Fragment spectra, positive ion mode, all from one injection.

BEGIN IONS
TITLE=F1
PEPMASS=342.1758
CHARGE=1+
117.091 100 C6H13O2+
127.075 39 C7H11O2+
163.096 20 C7H15O4+ (loss of C6H13NO5)
99.080 16 C6H11O+
70.065 11
229.155 9
109.065 8 C7H9O+
85.028 6 C4H5O2+
142.086 6
209.165 6
283.165 3
124.075 3
86.096 2
163.075 2
237.161 2
255.171 2
144.081 2
71.086 2
57.034 2
118.095 2
81.070 2
96.080 2
128.079 1
195.906 1
81.034 1
223.124 1
89.877 1
63.946 1
END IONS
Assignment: Likely formula C13H24O9 ([M+NH4]+, ion C13H28NO9+). RT = 1.5 min

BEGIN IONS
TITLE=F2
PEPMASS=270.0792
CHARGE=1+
107.049 100 C7H7O+ (loss of C5H9NO3S)
122.027 24 C3H8NO2S+ (loss of C9H8O2)
149.060 23 C9H9O2+ (loss of C3H7NO2S)
167.056 14
70.066 5 C4H8N+
210.053 5
86.096 5 C5H12N+ (loss of C7H4O4S)
84.081 4 C5H10N+ (loss of C7H6O4S)
101.012 4
140.070 4
84.960 4
173.893 4
76.002 3
END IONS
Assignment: Likely formula C12H15NO4S ([M+H]+, ion C12H16NO4S+). Likely class: Carboxylic acids and derivatives. RT = 1.3 min.
Possible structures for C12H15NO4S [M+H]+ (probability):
NC(CSC(CC(=O)O)c1ccccc1)C(=O)O (in silico), p=0.21
other, p=0.79

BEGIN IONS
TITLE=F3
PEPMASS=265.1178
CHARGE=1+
130.050 100 C5H8NO3+ (*C(CCC(=N)O)C(=O)O)
84.044 20 C4H6NO+ (loss of C9H11NO3)
136.076 15 C8H10NO+ (*N=C(O)Cc1ccccc1)
91.054 14 C7H7+ benzyl/tropylium
147.076 12 C5H11N2O3+ (loss of C8H6O)
129.066 12 C5H9N2O2+ (loss of C8H8O2)
83.061 4 C4H7N2+ (loss of C9H10O4)
101.071 4 C4H9N2O+ (loss of C9H8O3)
120.081 3
131.053 3
265.116 3 C13H17N2O4+ precursor
175.076 2
135.080 2
167.082 2
248.092 2 C13H14NO4+ (loss of NH3)
102.055 1 C4H8NO2+ (loss of C9H9NO2)
END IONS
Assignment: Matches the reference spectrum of Phenylacetylglutamine. Formula C13H16N2O4, ion [M+H]+, structure N=C(O)CCC(N=C(O)Cc1ccccc1)C(=O)O. No standard was run, so an isomer is possible. RT = 1.5 min

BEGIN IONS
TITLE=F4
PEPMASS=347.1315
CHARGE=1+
301.125 100 C12H22NaO7+ (loss of CH2O2)
347.131 90 C13H24NaO9+ precursor
196.061 26
185.078 18 C7H14NaO4+ (loss of C6H10O5)
178.050 15
203.052 13 C6H12NaO6+ (loss of C7H12O3)
86.097 7
285.130 6 C12H22NaO6+ (loss of CH2O3)
72.081 5
70.065 4
187.087 4
167.068 4 C7H12NaO3+ (loss of C6H12O6)
277.084 4
154.171 3
259.076 3
188.090 3
113.059 3
82.905 2
END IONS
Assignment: Likely formula C13H24O9 ([M+Na]+, ion C13H24NaO9+). RT = 1.6 min.
Possible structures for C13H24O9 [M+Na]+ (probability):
O=C(O)C(O)CCCCCOC1OC(CO)C(O)C(O)C1O (in silico), p=0.11
other, p=0.89

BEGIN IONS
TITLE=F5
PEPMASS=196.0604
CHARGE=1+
178.050 100 C9H8NO3+ (loss of H2O)
196.060 75 C9H10NO4+ precursor
136.039 59 C7H6NO2+ (loss of C2H4O2)
154.050 8 C7H8NO3+ (loss of C2H2O)
108.044 8 C6H6NO+ (loss of C3H4O3)
89.060 7
152.071 6 C8H10NO2+ (loss of CO2)
179.053 6
110.060 3
137.042 2
133.086 1
149.962 1
172.952 1
58.065 1
150.055 1
172.978 1
135.044 1
END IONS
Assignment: Likely formula C9H9NO4 ([M+H]+, ion C9H10NO4+). RT = 1.4 min

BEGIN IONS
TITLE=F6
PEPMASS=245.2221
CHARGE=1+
86.096 100 C5H12N+ (loss of C8H17NO2)
245.222 69 C13H29N2O2+ precursor
227.212 35 C13H27N2O+ (loss of H2O)
84.081 21 C5H10N+ (loss of C8H19NO2)
85.029 21 C4H5O2+ (loss of C9H24N2)
210.186 19 C13H24NO+ (loss of H2O + NH3)
85.084 9
120.081 5 C8H10N+ (loss of C5H19NO2)
131.050 5
228.196 5 C13H26NO2+ (loss of NH3)
69.070 5 C5H9+ (loss of C8H20N2O2)
103.123 4 C5H15N2+ (loss of C8H14O2)
81.034 4
119.086 4
101.023 4
72.081 4
130.065 4
160.063 4
131.086 4
155.171 3
END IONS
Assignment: Likely formula C13H28N2O2 ([M+H]+, ion C13H29N2O2+). RT = 1.6 min.
Possible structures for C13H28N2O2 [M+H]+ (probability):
CCCCCC(O)CC(=O)NCCCCCN (in silico), p=0.14
other, p=0.86

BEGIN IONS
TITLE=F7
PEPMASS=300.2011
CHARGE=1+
89.060 100 C4H9O2+
197.129 71
133.086 69 C6H13O3+ (loss of C6H17NO4)
283.176 48 C12H27O7+ (loss of NH3)
86.097 42
84.045 22
84.081 21
129.066 20
172.076 20
177.112 19
172.007 13
70.065 8
76.040 7
69.070 7 C5H9+
211.108 6
130.087 6
156.138 5 C9H18NO+ (loss of C3H12O6)
225.123 5
116.071 5
72.081 4
141.102 4
142.087 4
83.932 3
92.060 3
END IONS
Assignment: Composition C12H30NO7+; not identified further. RT = 1.3 min

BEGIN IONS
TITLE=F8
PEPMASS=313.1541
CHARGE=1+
313.154 100 C18H21N2O3+ precursor
166.086 35 C9H12NO2+ (loss of C9H9NO)
267.150 13 C17H19N2O+ (loss of CH2O2)
103.039 9 C4H7O3+
121.089 9 C8H11N+•
120.080 8 C8H10N+ (loss of C10H11NO3)
89.060 7
84.081 4 C5H10N+
70.065 4 C4H8N+
253.143 4
72.081 3 C4H10N+
87.044 3 C4H7O2+
86.096 3 C5H12N+
148.076 2 C9H10NO+ (loss of C9H11NO2)
297.153 2
269.162 2
118.086 2 C5H12NO2+ (loss of C13H9NO)
268.153 2
208.027 2
254.147 2
131.070 2 C6H11O3+ (loss of C12H10N2)
180.981 2
195.037 2
213.854 2
84.044 2 C4H6NO+
80.076 1
53.065 1
END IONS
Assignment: Likely formula C18H20N2O3 ([M+H]+, ion C18H21N2O3+). RT = 1.6 min

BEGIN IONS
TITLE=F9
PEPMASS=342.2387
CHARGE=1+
342.239 100 C17H32N3O4+ precursor
116.071 34 C5H10NO2+
70.066 30 C4H8N+
86.097 25 C5H12N+
200.038 19
195.040 18
229.155 16 C11H21N2O3+ (loss of C6H11NO)
142.086 8 C7H12NO2+
212.067 7
283.165 7 C14H23N2O4+ (loss of C3H9N)
124.076 6 C7H10NO+
105.033 5 C7H5O+
84.081 5 C5H10N+
152.071 5 C8H10NO2+ (loss of C9H22N2O2)
255.172 5
237.160 4 C13H21N2O2+ (loss of C4H11NO2)
85.029 4 C4H5O2+
179.092 4
191.141 3
END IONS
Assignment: Composition C17H32N3O4+; not identified further. RT = 1.3 min.
Possible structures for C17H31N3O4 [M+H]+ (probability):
Ile-Ile-Pro, CCC(C)C(N)C(=O)NC(C(=O)N1CCCC1C(=O)O)C(C)CC, p=0.06
Ile-Leu-Pro, CCC(C)C(N)C(=O)NC(CC(C)C)C(=O)N1CCCC1C(=O)O, p=0.05
diprotin A, CCC(C)C(N)C(=O)N1CCCC1C(=O)NC(C(=O)O)C(C)CC, p=0.05
Leu-Leu-Pro, CC(C)CC(N)C(=O)NC(CC(C)C)C(=O)N1CCCC1C(=O)O, p=0.03
other, p=0.81

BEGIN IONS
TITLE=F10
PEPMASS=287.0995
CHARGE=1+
287.100 100 C13H16N2NaO4+ precursor
270.073 20 C13H13NNaO4+ (loss of NH3)
123.053 13 C4H8N2NaO+ (loss of C9H8O3)
151.048 6 C5H8N2NaO2+ (loss of C8H8O2)
152.032 6 C5H7NNaO3+ (loss of C8H9NO)
169.058 6 C5H10N2NaO3+ (loss of C8H6O)
242.079 3
271.077 2
143.118 1
241.095 1
159.042 1
282.028 1
113.060 1
269.090 1
70.065 1
86.096 1
END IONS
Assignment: [M+Na]+, C13H16N2O4, N=C(O)CCC(N=C(O)Cc1ccccc1)C(=O)O, Phenylacetylglutamine [level 2]. RT = 1.5 min

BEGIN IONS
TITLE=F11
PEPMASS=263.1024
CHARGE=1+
70.029 100 C3H4NO+ (loss of C10H11NO3)
239.023 97
257.033 68
189.102 66 C11H13N2O+ (loss of C2H2O3)
217.098 45 C12H13N2O2+ (loss of CH2O2)
172.076 34 C11H10NO+ (loss of C2H5NO3)
245.091 33 C13H13N2O3+ (loss of H2O)
221.012 21
240.026 19
120.081 15 C8H10N+ (loss of C5H5NO4)
146.096 15 C10H12N+ (loss of C3H3NO4)
258.036 14
70.065 13 C4H8N+ (loss of C9H7NO4)
147.092 9 C9H11N2+ (loss of C4H4O4)
200.071 8 C12H10NO2+ (loss of CH5NO2)
146.060 7 C9H8NO+ (loss of C4H7NO3)
104.053 7
129.070 7 C10H9+ (loss of C3H6N2O4)
220.993 6
202.982 3
116.071 3
84.081 3
86.097 3
123.044 2
203.001 2
197.012 2
245.040 2
175.086 2
END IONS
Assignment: Likely formula C13H14N2O4 ([M+H]+, ion C13H15N2O4+). RT = 1.4 min.
Possible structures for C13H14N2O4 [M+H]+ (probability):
O=C(O)CC1NC(=O)C(Cc2ccccc2)NC1=O, p=0.23
2-(3-amino-2,5-dioxopyrrolidin-1-yl)-3-phenylpropanoic acid, NC1CC(=O)N(C(Cc2ccccc2)C(=O)O)C1=O, p=0.04
6-amino-3-benzyl-1,4-oxazocane-2,5,8-trione, NC1CC(=O)OC(=O)C(Cc2ccccc2)NC1=O, p=0.04
5-benzyl-1-methyl-3,6-dioxopiperazine-2-carboxylic acid, CN1C(=O)C(Cc2ccccc2)NC(=O)C1C(=O)O, p=0.04
other, p=0.65

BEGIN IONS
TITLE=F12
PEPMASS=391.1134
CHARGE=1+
196.060 100 C9H10NO4+ (loss of C9H9NO4)
178.050 54 C9H8NO3+
136.039 11 C7H6NO2+
149.023 11 C8H5O3+
197.064 6
179.053 3
152.071 3
71.086 1
57.070 1
154.049 1
167.034 1
END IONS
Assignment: Composition C18H19N2O8+; not identified further. Likely class: Benzene and substituted derivatives. RT = 1.5 min

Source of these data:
Sample origin: Homo sapiens
Instrument: Q Exactive
Preparation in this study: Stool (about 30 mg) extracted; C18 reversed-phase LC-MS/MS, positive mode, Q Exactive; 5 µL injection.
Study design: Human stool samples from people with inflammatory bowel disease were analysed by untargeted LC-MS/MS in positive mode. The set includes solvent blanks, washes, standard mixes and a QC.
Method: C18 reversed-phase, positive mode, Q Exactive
Clinical group: inflammatory bowel disease
Material: feces
Dataset: SEED - Hyperbaric
